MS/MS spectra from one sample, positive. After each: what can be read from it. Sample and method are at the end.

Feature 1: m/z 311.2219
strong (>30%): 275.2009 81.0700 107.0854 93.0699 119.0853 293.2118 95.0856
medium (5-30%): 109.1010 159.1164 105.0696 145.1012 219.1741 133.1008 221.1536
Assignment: Ion formula C18H31O4+; adduct and structure open. Class: Fatty Acyls. (p = 1.00). tR 212 s.
Assigned peaks: 81.0700 C6H9+; 93.0699 C7H9+; 95.0856 C7H11+; 105.0696 C8H9+; 107.0854 C8H11+; 109.1010 C8H13+; 119.0853 C9H11+; 133.1008 C10H13+; 145.1012 C11H13+; 159.1164 C12H15+; 219.1741 C15H23O+ (C3H8O3 lost); 221.1536 C14H21O2+ (C4H10O2 lost); 275.2009 C18H27O2+ (2 H2O lost); 293.2118 C18H29O3+ (H2O lost)

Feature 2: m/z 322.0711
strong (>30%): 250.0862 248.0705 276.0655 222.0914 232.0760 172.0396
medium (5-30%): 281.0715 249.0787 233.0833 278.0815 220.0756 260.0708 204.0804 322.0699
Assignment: C18H12NO5+; most likely C18H11NO5 as [M+H]+. No structure assigned. (p = 0.92). tR 213 s.
Assigned peaks: 172.0396 C10H6NO2+; 204.0804 C15H10N+; 220.0756 C15H10NO+; 222.0914 C15H12NO+ (C3O4 lost); 232.0760 C16H10NO+ (C2H2O4 lost); 233.0833 C16H11NO+•; 248.0705 C16H10NO2+ (C2H2O3 lost); 249.0787 C16H11NO2+•; 250.0862 C16H12NO2+ (C2O3 lost); 260.0708 C17H10NO2+ (CH2O3 lost); 276.0655 C17H10NO3+ (CH2O2 lost); 278.0815 C17H12NO3+ (CO2 lost); 322.0699 C18H12NO5+ precursor

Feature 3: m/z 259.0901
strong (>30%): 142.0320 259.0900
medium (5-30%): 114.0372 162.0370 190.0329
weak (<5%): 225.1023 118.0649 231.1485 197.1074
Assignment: C14H15N2OS+; most likely C14H14N2OS as [M+H]+. No structure assigned. (p = 0.71). tR 213 s.
Assigned peaks: 114.0372 C5H8NS+; 142.0320 C6H8NOS+; 162.0370 C9H8NS+ (C5H7NO lost); 190.0329 C10H8NOS+ (C4H7N lost); 259.0900 C14H15N2OS+ precursor
Chance of each structure for C14H16N2O2S [M+H-H2O]+: CC1(C)SC(c2c[nH]c3ccccc23)NC1C(=O)O (0.12); not listed (0.88)

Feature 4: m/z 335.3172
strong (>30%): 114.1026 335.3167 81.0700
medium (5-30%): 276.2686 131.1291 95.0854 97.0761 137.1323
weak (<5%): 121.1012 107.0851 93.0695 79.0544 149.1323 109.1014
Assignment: Ion formula C20H39N4+; adduct and structure open. (p = 0.97). tR 215 s.
Assigned peaks: 81.0700 C6H9+; 95.0854 C7H11+; 97.0761 C5H9N2+; 114.1026 C5H12N3+; 131.1291 C5H15N4+; 137.1323 C10H17+; 276.2686 C19H34N+ (CH5N3 lost); 335.3167 C20H39N4+ precursor

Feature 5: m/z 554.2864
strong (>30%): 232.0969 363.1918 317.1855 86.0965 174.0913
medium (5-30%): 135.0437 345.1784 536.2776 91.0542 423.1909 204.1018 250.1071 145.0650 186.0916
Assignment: C30H40N3O7+; most likely C30H39N3O7 as [M+H]+. No structure assigned. Class: Carboxylic acids and derivatives. (p = 0.97). tR 218 s.
Assigned peaks: 86.0965 C5H12N+; 91.0542 C7H7+; 135.0437 C8H7O2+; 145.0650 C10H9O+; 174.0913 C11H12NO+; 186.0916 C12H12NO+; 204.1018 C12H14NO2+; 232.0969 C13H14NO3+; 250.1071 C13H16NO4+; 317.1855 C18H25N2O3+; 345.1784 C16H27NO7+•; 363.1918 C19H27N2O5+; 423.1909 C24H27N2O5+

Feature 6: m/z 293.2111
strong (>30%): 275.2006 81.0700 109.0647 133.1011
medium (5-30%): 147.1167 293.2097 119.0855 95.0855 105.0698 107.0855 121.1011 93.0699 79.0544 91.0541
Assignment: Ion formula C18H29O3+; adduct and structure open. (p = 0.99). tR 218 s.
Assigned peaks: 79.0544 C6H7+; 81.0700 C6H9+; 91.0541 C7H7+; 93.0699 C7H9+; 95.0855 C7H11+; 105.0698 C8H9+; 107.0855 C8H11+; 109.0647 C7H9O+; 119.0855 C9H11+; 121.1011 C9H13+; 133.1011 C10H13+; 147.1167 C11H15+; 275.2006 C18H27O2+ (H2O lost); 293.2097 C18H29O3+ precursor

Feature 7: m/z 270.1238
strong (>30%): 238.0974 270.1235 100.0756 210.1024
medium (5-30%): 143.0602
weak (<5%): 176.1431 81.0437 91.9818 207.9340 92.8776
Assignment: C15H16N3O2+; most likely C15H15N3O2 as [M+H]+. No structure assigned. (p = 0.76). tR 222 s.
Assigned peaks: 100.0756 C5H10NO+; 143.0602 C9H7N2+; 210.1024 C13H12N3+ (C2H4O2 lost); 238.0974 C14H12N3O+ (CH4O lost); 270.1235 C15H16N3O2+ precursor

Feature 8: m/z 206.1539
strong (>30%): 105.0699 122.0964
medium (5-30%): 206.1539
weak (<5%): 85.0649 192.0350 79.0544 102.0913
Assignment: C13H20NO+; most likely C13H19NO as [M+H]+. No structure assigned. Class: Fatty Acyls. (p = 1.00). tR 223 s.
Assigned peaks: 85.0649 C5H9O+; 105.0699 C8H9+; 122.0964 C8H12N+ (C5H8O lost); 206.1539 C13H20NO+ precursor
Chance of each structure for C13H19NO [M+H]+: N-(2-phenylethyl)pentanamide, CCCCC(=O)NCCc1ccccc1 (0.19); 3-methyl-n-(2-phenylethyl)butanamide, CC(C)CC(=O)NCCc1ccccc1 (0.19); 2-Methylbutyric acid 2-phenylethylamide, CCC(C)C(=O)NCCc1ccccc1 (0.03); not listed (0.59)

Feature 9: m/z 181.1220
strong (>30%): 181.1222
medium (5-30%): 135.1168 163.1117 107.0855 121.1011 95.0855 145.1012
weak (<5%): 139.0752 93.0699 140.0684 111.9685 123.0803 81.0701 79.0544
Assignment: [M+H]+, C11H16O2, CC1(C)CCCC2(C)OC(=O)C=C12, Dihydroactinidiolide [level 2] No standard was run, so an isomer is possible. Class: Organoheterocyclic compounds / Benzofurans. tR 224 s.
Assigned peaks: 81.0701 C6H9+; 93.0699 C7H9+ (C4H8O2 lost); 95.0855 C7H11+ (C4H6O2 lost); 107.0855 C8H11+ (C3H6O2 lost); 121.1011 C9H13+ (C2H4O2 lost); 123.0803 C8H11O+ (C3H6O lost); 135.1168 C10H15+ (CH2O2 lost); 139.0752 C8H11O2+ (C3H6 lost); 145.1012 C11H13+ (2 H2O lost); 163.1117 C11H15O+ (H2O lost); 181.1222 C11H17O2+ precursor

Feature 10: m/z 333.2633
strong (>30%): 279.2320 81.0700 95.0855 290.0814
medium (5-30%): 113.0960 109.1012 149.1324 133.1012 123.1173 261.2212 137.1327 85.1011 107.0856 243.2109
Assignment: C18H37O5+; most likely C18H36O5 as [M+H]+. No structure assigned. Class: Fatty Acyls. (p = 0.95). tR 226 s.
Assigned peaks: 81.0700 C6H9+; 85.1011 C6H13+; 95.0855 C7H11+; 107.0856 C8H11+; 109.1012 C8H13+; 113.0960 C7H13O+; 123.1173 C9H15+; 133.1012 C10H13+; 137.1327 C10H17+; 149.1324 C11H17+; 243.2109 C18H27+ (H10O5 lost); 261.2212 C18H29O+ (H8O4 lost); 279.2320 C18H31O2+ (3 H2O lost)
Chance of each structure for C18H36O5 [M+H]+: CCCCCC(O)C(O)CC(O)CCCCCCCCC(=O)O (in silico) (0.05); 9,10,13-trihydroxystearic acid, CCCCCC(O)CCC(O)C(O)CCCCCCCC(=O)O (0.04); 9,12,13-trihydroxyoctadecanoic acid, CCCCCC(O)C(O)CCC(O)CCCCCCCC(=O)O (in silico) (0.03); not listed (0.88)

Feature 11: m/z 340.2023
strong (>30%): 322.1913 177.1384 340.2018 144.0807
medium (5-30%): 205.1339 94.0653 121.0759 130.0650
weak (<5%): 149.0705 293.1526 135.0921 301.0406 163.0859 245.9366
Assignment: C20H26N3O2+; most likely C20H25N3O2 as [M+H]+. No structure assigned. Class: Indoles and derivatives. (p = 0.87). tR 229 s.
Assigned peaks: 94.0653 C6H8N+; 121.0759 C7H9N2+; 130.0650 C9H8N+; 144.0807 C10H10N+; 149.0705 C8H9N2O+; 177.1384 C11H17N2+; 205.1339 C12H17N2O+; 322.1913 C20H24N3O+ (H2O lost); 340.2018 C20H26N3O2+ precursor

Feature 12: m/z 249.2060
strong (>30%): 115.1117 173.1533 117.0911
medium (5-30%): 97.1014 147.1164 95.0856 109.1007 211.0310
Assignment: C13H29O4+; most likely C13H28O4 as [M+H]+. No structure assigned. Class: Organooxygen compounds. (p = 0.98). tR 230 s.
Assigned peaks: 95.0856 C7H11+; 97.1014 C7H13+; 109.1007 C8H13+; 115.1117 C7H15O+; 117.0911 C6H13O2+; 147.1164 C11H15+; 173.1533 C10H21O2+ (C3H8O2 lost)
Chance of each structure for C13H28O4 [M+H]+: Tri(propylene glycol) butyl ether, CCCCOCC(C)OCC(C)OCC(C)O (0.30); 2-[2-(2-butoxypropoxy)propoxy]propan-1-ol, CCCCOC(C)COC(C)COC(C)CO (0.08); 1-[1-(2-butoxypropoxy)propan-2-yloxy]propan-2-ol, CCCCOC(C)COCC(C)OCC(C)O (0.04); not listed (0.58)

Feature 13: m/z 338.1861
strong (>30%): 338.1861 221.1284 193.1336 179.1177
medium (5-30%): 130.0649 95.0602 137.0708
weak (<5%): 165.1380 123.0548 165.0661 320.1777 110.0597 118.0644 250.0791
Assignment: C20H24N3O2+; most likely C20H23N3O2 as [M+H]+. No structure assigned. Class: Indoles and derivatives. (p = 0.97). tR 235 s.
Assigned peaks: 95.0602 C5H7N2+; 110.0597 C6H8NO+; 123.0548 C6H7N2O+; 130.0649 C9H8N+; 137.0708 C7H9N2O+; 165.0661 C8H9N2O2+; 165.1380 C10H17N2+; 179.1177 C10H15N2O+; 193.1336 C11H17N2O+; 221.1284 C12H17N2O2+; 338.1861 C20H24N3O2+ precursor

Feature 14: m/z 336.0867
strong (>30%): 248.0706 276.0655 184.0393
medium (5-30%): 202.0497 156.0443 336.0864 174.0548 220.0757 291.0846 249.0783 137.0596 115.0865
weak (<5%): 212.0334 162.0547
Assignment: Ion formula C19H14NO5+; adduct and structure open. (p = 0.99). tR 236 s.
Assigned peaks: 156.0443 C10H6NO+; 174.0548 C10H8NO2+; 184.0393 C11H6NO2+; 202.0497 C11H8NO3+; 220.0757 C15H10NO+; 248.0706 C16H10NO2+ (C3H4O3 lost); 276.0655 C17H10NO3+ (C2H4O2 lost); 336.0864 C19H14NO5+ precursor

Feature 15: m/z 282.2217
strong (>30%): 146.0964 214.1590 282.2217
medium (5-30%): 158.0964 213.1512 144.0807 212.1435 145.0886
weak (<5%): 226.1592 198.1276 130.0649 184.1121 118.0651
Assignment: Ion formula C20H28N+; adduct and structure open. (p = 1.00). tR 237 s.
Assigned peaks: 144.0807 C10H10N+; 146.0964 C10H12N+; 158.0964 C11H12N+; 212.1435 C15H18N+ (C5H10 lost); 213.1512 C15H19N+•; 214.1590 C15H20N+ (C5H8 lost); 226.1592 C16H20N+ (C4H8 lost); 282.2217 C20H28N+ precursor

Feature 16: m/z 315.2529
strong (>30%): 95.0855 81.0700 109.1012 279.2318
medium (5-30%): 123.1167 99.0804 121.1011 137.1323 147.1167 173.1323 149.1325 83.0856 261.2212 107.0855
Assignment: C18H35O4+; most likely C18H34O4 as [M+H]+. No structure assigned. (p = 0.81). tR 239 s.
Assigned peaks: 81.0700 C6H9+; 83.0856 C6H11+; 95.0855 C7H11+; 99.0804 C6H11O+; 107.0855 C8H11+; 109.1012 C8H13+; 121.1011 C9H13+; 123.1167 C9H15+; 137.1323 C10H17+; 147.1167 C11H15+; 149.1325 C11H17+; 173.1323 C13H17+; 261.2212 C18H29O+ (3 H2O lost); 279.2318 C18H31O2+ (2 H2O lost)
Chance of each structure for C18H34O4 [M+H]+: 18-hydroxy-(9,10)-epoxy-octadecanoate, O=C(O)CCCCCCCC1OC1CCCCCCCCO (0.10); not listed (0.90)

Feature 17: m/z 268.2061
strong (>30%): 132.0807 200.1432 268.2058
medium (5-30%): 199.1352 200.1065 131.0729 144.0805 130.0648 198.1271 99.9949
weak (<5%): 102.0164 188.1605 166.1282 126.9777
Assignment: Ion formula C19H26N+; adduct and structure open. Class: Indoles and derivatives. (p = 0.99). tR 242 s.
Assigned peaks: 130.0648 C9H8N+; 131.0729 C9H9N+•; 132.0807 C9H10N+; 144.0805 C10H10N+; 198.1271 C14H16N+ (C5H10 lost); 199.1352 C14H17N+•; 200.1432 C14H18N+ (C5H8 lost); 268.2058 C19H26N+ precursor
Chance of each structure for C19H25N [M+H]+: C=CC(C)(C)C1(CC=C(C)C)C(C)=Nc2ccccc21 (in silico) (0.08); CC1=Nc2ccccc2C1(C1CCCC1)C1CCCC1 (in silico) (0.04); not listed (0.88)

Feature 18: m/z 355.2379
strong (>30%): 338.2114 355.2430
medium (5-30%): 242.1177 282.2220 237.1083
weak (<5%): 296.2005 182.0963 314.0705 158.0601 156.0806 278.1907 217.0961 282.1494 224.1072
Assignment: C22H31N2O2+; most likely C22H30N2O2 as [M+H]+. No structure assigned. (p = 0.98). tR 243 s.
Assigned peaks: 242.1177 C15H16NO2+; 282.2220 C20H28N+ (C2H3NO2 lost); 296.2005 C20H26NO+ (C2H5NO lost); 338.2114 C22H28NO2+ (NH3 lost)

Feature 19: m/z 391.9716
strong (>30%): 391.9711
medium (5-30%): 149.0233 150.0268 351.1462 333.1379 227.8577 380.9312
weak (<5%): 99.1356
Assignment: Unassigned. tR 244 s.

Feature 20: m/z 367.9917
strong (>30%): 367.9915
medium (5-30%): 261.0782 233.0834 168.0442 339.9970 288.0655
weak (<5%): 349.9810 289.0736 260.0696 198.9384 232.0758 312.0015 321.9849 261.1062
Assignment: C18H11BrNO3+; most likely C18H10BrNO3 as [M+H]+. No structure assigned. (p = 1.00). tR 245 s.
Assigned peaks: 168.0442 C11H6NO+; 198.9384 C7H4BrO2+; 232.0758 C16H10NO+; 233.0834 C16H11NO+•; 260.0696 C17H10NO2+; 261.0782 C17H11NO2+•; 288.0655 C18H10NO3+ (HBr lost); 289.0736 C18H11NO3+•; 312.0015 C16H11BrNO+ (C2O2 lost); 321.9849 C17H9BrNO+ (CH2O2 lost); 339.9970 C17H11BrNO2+ (CO lost); 349.9810 C18H9BrNO2+ (H2O lost); 367.9915 C18H11BrNO3+ precursor
Chance of each structure for C18H10BrNO3 [M+H]+: 3-[(6-bromo-4-oxochromen-3-yl)methylidene]-1H-indol-2-one, O=C1Nc2ccccc2C1=Cc1coc2ccc(Br)cc2c1=O (0.24); 5-bromo-2-(3-hydroxyquinolin-2-yl)indene-1,3-dione, O=C1c2ccc(Br)cc2C(=O)C1c1nc2ccccc2cc1O (0.12); C.I. Disperse Yellow 64, O=C1c2ccccc2C(=O)C1c1nc2ccccc2c(Br)c1O (0.03); not listed (0.61)

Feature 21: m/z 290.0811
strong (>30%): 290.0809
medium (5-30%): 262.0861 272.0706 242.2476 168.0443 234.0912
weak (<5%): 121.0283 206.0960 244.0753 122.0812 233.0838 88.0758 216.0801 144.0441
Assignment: C18H12NO3+; most likely C18H11NO3 as [M+H]+. No structure assigned. (p = 0.95). tR 246 s.
Assigned peaks: 121.0283 C7H5O2+; 144.0441 C9H6NO+; 168.0443 C11H6NO+; 206.0960 C15H12N+ (C3O3 lost); 216.0801 C16H10N+ (C2H2O3 lost); 233.0838 C16H11NO+•; 234.0912 C16H12NO+ (C2O2 lost); 244.0753 C17H10NO+ (CH2O2 lost); 262.0861 C17H12NO2+ (CO lost); 272.0706 C18H10NO2+ (H2O lost); 290.0809 C18H12NO3+ precursor

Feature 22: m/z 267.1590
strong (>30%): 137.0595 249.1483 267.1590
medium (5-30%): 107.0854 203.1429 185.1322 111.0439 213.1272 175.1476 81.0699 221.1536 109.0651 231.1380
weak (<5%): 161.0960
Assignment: Ion formula C15H23O4+; adduct and structure open. (p = 1.00). tR 250 s.
Assigned peaks: 81.0699 C6H9+; 107.0854 C8H11+; 109.0651 C7H9O+; 111.0439 C6H7O2+; 137.0595 C8H9O2+; 161.0960 C11H13O+; 175.1476 C13H19+ (C2H4O4 lost); 185.1322 C14H17+ (CH6O4 lost); 203.1429 C14H19O+ (CH2O2 + H2O lost); 213.1272 C15H17O+ (3 H2O lost); 221.1536 C14H21O2+ (CH2O2 lost); 231.1380 C15H19O2+ (2 H2O lost); 249.1483 C15H21O3+ (H2O lost); 267.1590 C15H23O4+ precursor

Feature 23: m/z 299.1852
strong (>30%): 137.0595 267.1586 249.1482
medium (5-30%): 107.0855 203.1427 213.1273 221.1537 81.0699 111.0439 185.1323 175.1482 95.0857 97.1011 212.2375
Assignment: C16H27O5+; most likely C16H26O5 as [M+H]+. No structure assigned. (p = 0.96). tR 250 s.
Assigned peaks: 81.0699 C6H9+; 95.0857 C7H11+; 97.1011 C7H13+; 107.0855 C8H11+; 111.0439 C6H7O2+; 137.0595 C8H9O2+; 175.1482 C13H19+; 185.1323 C14H17+; 203.1427 C14H19O+ (C2H8O4 lost); 213.1273 C15H17O+ (CH10O4 lost); 221.1537 C14H21O2+ (C2H6O3 lost); 249.1482 C15H21O3+ (CH6O2 lost); 267.1586 C15H23O4+ (CH4O lost)
Chance of each structure for C16H26O5 [M+H]+: 9-(2-methoxy-3,4-dimethyl-5-oxofuran-2-yl)nonanoic acid, COC1(CCCCCCCCC(=O)O)OC(=O)C(C)=C1C (in silico) (0.13); not listed (0.87)

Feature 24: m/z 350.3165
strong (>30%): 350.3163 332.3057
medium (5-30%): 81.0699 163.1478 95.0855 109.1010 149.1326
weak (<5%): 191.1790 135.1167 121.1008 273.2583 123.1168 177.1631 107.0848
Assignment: C21H40N3O+; most likely C21H39N3O as [M+H]+. No structure assigned. Class: Prenol lipids. (p = 0.89). tR 252 s.
Assigned peaks: 81.0699 C6H9+; 95.0855 C7H11+; 109.1010 C8H13+; 149.1326 C11H17+; 163.1478 C12H19+; 191.1790 C14H23+; 332.3057 C21H38N3+ (H2O lost); 350.3163 C21H40N3O+ precursor

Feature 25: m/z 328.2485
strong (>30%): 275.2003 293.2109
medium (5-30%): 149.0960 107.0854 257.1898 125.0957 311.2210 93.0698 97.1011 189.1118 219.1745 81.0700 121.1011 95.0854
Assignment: Ion formula C18H34NO4+; adduct and structure open. (p = 1.00). tR 257 s.
Assigned peaks: 81.0700 C6H9+; 93.0698 C7H9+; 95.0854 C7H11+; 97.1011 C7H13+; 107.0854 C8H11+; 121.1011 C9H13+; 125.0957 C8H13O+; 149.0960 C10H13O+; 189.1118 C9H17O4+; 219.1745 C15H23O+; 257.1898 C18H25O+ (H9NO3 lost); 275.2003 C18H27O2+ (2 H2O + NH3 lost); 293.2109 C18H29O3+ (H2O + NH3 lost); 311.2210 C18H31O4+ (NH3 lost)

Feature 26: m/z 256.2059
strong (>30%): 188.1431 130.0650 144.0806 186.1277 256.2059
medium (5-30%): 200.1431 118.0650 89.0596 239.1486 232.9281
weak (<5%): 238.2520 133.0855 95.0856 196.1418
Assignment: Ion formula C18H26N+; adduct and structure open. Class: Indoles and derivatives. (p = 0.99). tR 261 s.
Assigned peaks: 118.0650 C8H8N+; 130.0650 C9H8N+; 144.0806 C10H10N+; 186.1277 C13H16N+ (C5H10 lost); 188.1431 C13H18N+ (C5H8 lost); 200.1431 C14H18N+ (C4H8 lost); 256.2059 C18H26N+ precursor

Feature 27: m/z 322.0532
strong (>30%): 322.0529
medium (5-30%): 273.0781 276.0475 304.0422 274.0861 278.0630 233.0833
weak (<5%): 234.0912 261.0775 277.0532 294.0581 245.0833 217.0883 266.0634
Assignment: C18H12NO3S+; most likely C18H11NO3S as [M+H]+. No structure assigned. (p = 0.71). tR 261 s.
Assigned peaks: 217.0883 C16H11N+•; 233.0833 C16H11NO+•; 234.0912 C16H12NO+ (C2O2S lost); 245.0833 C17H11NO+•; 261.0775 C17H11NO2+•; 266.0634 C16H12NOS+ (C2O2 lost); 273.0781 C18H11NO2+•; 274.0861 C18H12NO2+ (OS lost); 276.0475 C17H10NOS+ (CH2O2 lost); 278.0630 C17H12NOS+ (CO2 lost); 294.0581 C17H12NO2S+ (CO lost); 304.0422 C18H10NO2S+ (H2O lost); 322.0529 C18H12NO3S+ precursor

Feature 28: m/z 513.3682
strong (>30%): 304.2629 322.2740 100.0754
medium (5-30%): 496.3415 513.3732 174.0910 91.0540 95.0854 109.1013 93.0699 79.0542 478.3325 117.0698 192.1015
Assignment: Tentative composition C31H49N2O4+. (p = 0.78). tR 262 s.
Assigned peaks: 79.0542 C6H7+; 91.0540 C7H7+; 93.0699 C7H9+; 95.0854 C7H11+; 100.0754 C5H10NO+; 109.1013 C8H13+; 117.0698 C9H9+; 174.0910 C11H12NO+; 192.1015 C11H14NO2+; 304.2629 C20H34NO+; 322.2740 C20H36NO2+; 478.3325 C31H44NO3+ (H2O + NH3 lost); 496.3415 C31H46NO4+ (NH3 lost); 513.3732 C31H49N2O4+ precursor

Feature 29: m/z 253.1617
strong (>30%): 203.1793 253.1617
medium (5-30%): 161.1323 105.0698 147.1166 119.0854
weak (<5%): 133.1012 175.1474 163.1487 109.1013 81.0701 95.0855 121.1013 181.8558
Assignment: Ion formula C15H25OS+; adduct and structure open. (p = 0.94). tR 263 s.
Assigned peaks: 105.0698 C8H9+; 119.0854 C9H11+; 147.1166 C11H15+; 161.1323 C12H17+ (C3H8OS lost); 203.1793 C15H23+ (H2OS lost); 253.1617 C15H25OS+ precursor

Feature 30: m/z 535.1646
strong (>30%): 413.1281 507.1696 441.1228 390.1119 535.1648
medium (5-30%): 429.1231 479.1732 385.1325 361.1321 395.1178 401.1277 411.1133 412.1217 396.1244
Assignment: C35H23N2O4+; most likely C35H22N2O4 as [M+H]+. No structure assigned. (p = 0.94). tR 265 s.
Assigned peaks: 361.1321 C25H17N2O+; 385.1325 C27H17N2O+; 390.1119 C26H16NO3+; 395.1178 C28H15N2O+; 396.1244 C25H18NO4+; 401.1277 C27H17N2O2+; 411.1133 C28H15N2O2+; 413.1281 C28H17N2O2+; 429.1231 C28H17N2O3+; 441.1228 C29H17N2O3+ (C6H6O lost); 479.1732 C33H23N2O2+ (C2O2 lost); 507.1696 C34H23N2O3+ (CO lost); 535.1648 C35H23N2O4+ precursor
Chance of each structure for C35H22N2O4 [M+H]+: O=C1C(=Cc2ccc(O)cc2)c2[nH]c3ccccc3c2C1=C1C(=O)C(c2ccc(O)cc2)c2[nH]c3ccccc3c21 (in silico) (0.14); not listed (0.86)

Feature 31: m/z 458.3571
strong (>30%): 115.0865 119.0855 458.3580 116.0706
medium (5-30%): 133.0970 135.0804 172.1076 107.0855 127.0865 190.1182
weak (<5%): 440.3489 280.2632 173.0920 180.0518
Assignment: C24H48N3O5+; most likely C24H47N3O5 as [M+H]+. No structure assigned. Class: Carboxylic acids and derivatives. (p = 0.96). tR 265 s.
Assigned peaks: 107.0855 C8H11+; 115.0865 C5H11N2O+; 116.0706 C5H10NO2+; 119.0855 C9H11+; 127.0865 C6H11N2O+; 133.0970 C5H13N2O2+; 135.0804 C9H11O+; 172.1076 C7H14N3O2+; 190.1182 C7H16N3O3+; 440.3489 C24H46N3O4+ (H2O lost); 458.3580 C24H48N3O5+ precursor
Chance of each structure for C24H47N3O5 [M+H]+: CCCCCCCCCCCCCCC(O)CC(=O)NCC(=O)NC(CCCN)C(=O)O (in silico) (0.22); not listed (0.78)

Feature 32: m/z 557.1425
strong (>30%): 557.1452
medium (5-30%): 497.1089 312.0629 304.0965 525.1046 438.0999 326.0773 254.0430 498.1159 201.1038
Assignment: Unknown. tR 269 s.

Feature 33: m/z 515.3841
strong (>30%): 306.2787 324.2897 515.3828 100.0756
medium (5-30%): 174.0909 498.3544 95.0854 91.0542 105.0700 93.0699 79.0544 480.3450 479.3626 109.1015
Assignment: Ion formula C31H51N2O4+; adduct and structure open. (p = 0.96). tR 269 s.
Assigned peaks: 79.0544 C6H7+; 91.0542 C7H7+; 93.0699 C7H9+; 95.0854 C7H11+; 100.0756 C5H10NO+; 105.0700 C8H9+; 109.1015 C8H13+; 174.0909 C11H12NO+; 306.2787 C20H36NO+; 324.2897 C20H38NO2+; 479.3626 C31H47N2O2+ (2 H2O lost); 480.3450 C31H46NO3+ (H2O + NH3 lost); 515.3828 C31H51N2O4+ precursor

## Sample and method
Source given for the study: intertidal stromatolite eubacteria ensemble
MS platform: Q Exactive
Preparation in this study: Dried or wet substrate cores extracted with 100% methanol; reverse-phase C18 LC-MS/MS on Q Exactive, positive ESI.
Setting: Lower of pool
Extract: methanol (100%)
Material: stromatolite substrate core
Time: day 2
Method: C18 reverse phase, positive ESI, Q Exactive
Core depth: bottom
Dataset: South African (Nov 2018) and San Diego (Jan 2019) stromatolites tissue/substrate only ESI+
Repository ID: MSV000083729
